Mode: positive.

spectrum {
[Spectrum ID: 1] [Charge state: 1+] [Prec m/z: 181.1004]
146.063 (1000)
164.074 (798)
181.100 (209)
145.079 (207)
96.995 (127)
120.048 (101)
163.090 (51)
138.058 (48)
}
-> Ion C6H17N2O2S+, likely [M+H]+ of C6H16N2O2S; structure open. Retention time: 34 s.
Peak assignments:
120.048 C4H10NOS+
138.058 C4H12NO2S+
145.079 C6H13N2S+
146.063 C6H12NOS+
163.090 C6H15N2OS+
164.074 C6H14NO2S+
181.100 C6H17N2O2S+ precursor

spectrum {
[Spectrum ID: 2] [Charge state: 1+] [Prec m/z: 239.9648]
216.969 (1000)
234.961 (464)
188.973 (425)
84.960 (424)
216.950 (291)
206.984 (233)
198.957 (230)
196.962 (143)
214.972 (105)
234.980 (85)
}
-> No confident match or formula. Retention time: 35 s.

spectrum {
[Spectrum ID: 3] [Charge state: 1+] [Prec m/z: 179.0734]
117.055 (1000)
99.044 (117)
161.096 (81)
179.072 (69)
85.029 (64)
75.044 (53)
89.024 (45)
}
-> [M]+ of C7H15O3S: (4-carboxy-3-hydroxybutyl)-dimethylsulfanium, C[S+](C)CCC(O)CC(=O)O, or an isomer much like it. Retention time: 46 s.
Peak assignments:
75.044 C3H7O2+
85.029 C4H5O2+
89.024 C3H5O3+
99.044 C5H7O2+
117.055 C5H9O3+
179.072 C7H15O3S+ precursor

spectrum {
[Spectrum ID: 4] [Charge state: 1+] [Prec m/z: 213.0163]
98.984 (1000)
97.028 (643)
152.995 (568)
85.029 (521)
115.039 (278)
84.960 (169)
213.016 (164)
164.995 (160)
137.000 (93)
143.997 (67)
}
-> Ion formula C5H10O7P+; adduct and structure open. Retention time: 50 s.
Peak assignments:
85.029 C4H5O2+
97.028 C5H5O2+
98.984 H4O4P+
115.039 C5H7O3+
137.000 C3H6O4P+
152.995 C3H6O5P+
164.995 C4H6O5P+
213.016 C5H10O7P+ precursor

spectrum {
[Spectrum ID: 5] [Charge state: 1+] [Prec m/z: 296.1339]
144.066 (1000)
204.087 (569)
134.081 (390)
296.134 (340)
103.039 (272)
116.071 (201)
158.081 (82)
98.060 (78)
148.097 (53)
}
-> Ion formula C11H22NO8+; adduct and structure open. Retention time: 51 s.
Peak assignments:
98.060 C5H8NO+
103.039 C4H7O3+
116.071 C5H10NO2+
134.081 C5H12NO3+
144.066 C6H10NO3+
148.097 C6H14NO3+
158.081 C7H12NO3+
204.087 C8H14NO5+
296.134 C11H22NO8+ precursor

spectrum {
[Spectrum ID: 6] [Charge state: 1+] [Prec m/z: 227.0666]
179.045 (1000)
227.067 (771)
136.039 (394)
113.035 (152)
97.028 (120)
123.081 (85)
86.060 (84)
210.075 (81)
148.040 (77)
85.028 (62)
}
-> Ion C9H11N2O5+, likely [M+H]+ of C9H10N2O5; structure open. Retention time: 53 s.
Peak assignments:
85.028 C4H5O2+
86.060 C4H8NO+
97.028 C5H5O2+
113.035 C4H5N2O2+
136.039 C7H6NO2+
148.040 C8H6NO2+
179.045 C8H7N2O3+
227.067 C9H11N2O5+ precursor

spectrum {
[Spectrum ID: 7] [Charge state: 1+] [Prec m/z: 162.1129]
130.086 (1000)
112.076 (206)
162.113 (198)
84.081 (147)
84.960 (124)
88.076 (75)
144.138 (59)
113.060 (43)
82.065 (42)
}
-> Ion formula C7H16NO3+; adduct and structure open. Retention time: 55 s.
Peak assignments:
82.065 C5H8N+
84.081 C5H10N+
88.076 C4H10NO+
112.076 C6H10NO+
113.060 C6H9O2+
130.086 C6H12NO2+
162.113 C7H16NO3+ precursor

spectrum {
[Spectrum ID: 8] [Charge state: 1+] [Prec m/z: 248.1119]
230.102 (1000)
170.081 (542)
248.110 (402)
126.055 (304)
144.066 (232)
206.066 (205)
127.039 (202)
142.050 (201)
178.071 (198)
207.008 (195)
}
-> Ion C10H18NO6+, likely [M+H]+ of C10H17NO6; structure open. Retention time: 56 s.
Peak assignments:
126.055 C6H8NO2+
127.039 C6H7O3+
142.050 C6H8NO3+
144.066 C6H10NO3+
170.081 C8H12NO3+
178.071 C6H12NO5+
206.066 C7H12NO6+
230.102 C10H16NO5+
248.110 C10H18NO6+ precursor

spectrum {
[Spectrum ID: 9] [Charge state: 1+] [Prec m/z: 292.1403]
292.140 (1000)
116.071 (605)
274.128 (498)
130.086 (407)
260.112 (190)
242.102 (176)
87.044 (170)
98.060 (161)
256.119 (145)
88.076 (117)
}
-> Ion formula C12H22NO7+; adduct and structure open. Retention time: 59 s.
Peak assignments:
87.044 C4H7O2+
88.076 C4H10NO+
98.060 C5H8NO+
116.071 C5H10NO2+
130.086 C6H12NO2+
242.102 C11H16NO5+
260.112 C11H18NO6+
274.128 C12H20NO6+
292.140 C12H22NO7+ precursor

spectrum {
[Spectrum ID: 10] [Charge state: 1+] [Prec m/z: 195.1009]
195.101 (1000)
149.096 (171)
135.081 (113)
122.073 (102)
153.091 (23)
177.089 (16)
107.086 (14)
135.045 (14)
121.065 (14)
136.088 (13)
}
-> Ion C11H15O3+, likely [M+H]+ of C11H14O3; structure open. Retention time: 61 s.
Chance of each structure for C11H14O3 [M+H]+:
0.15 Anisyl propionate, CCC(=O)OCc1ccc(OC)cc1
0.85 none of these
Peak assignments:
107.086 C8H11+
121.065 C8H9O+
122.073 C8H10O+•
135.045 C8H7O2+
135.081 C9H11O+
149.096 C10H13O+
153.091 C9H13O2+
195.101 C11H15O3+ precursor

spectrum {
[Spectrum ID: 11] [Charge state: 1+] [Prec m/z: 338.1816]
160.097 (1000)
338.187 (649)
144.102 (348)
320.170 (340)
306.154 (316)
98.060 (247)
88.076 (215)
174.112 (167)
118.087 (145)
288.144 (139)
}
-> Unknown. Retention time: 64 s.

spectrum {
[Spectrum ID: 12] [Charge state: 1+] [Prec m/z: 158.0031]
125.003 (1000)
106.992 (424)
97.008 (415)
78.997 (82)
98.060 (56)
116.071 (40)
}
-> Unknown. Retention time: 70 s.

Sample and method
Source given for the study: environmental samples
Instrument: Q Exactive
Material: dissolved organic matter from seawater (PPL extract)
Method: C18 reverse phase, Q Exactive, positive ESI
Extract: solid phase extraction (PPL), methanol
Title: Lab ETNP 2017 and 2018
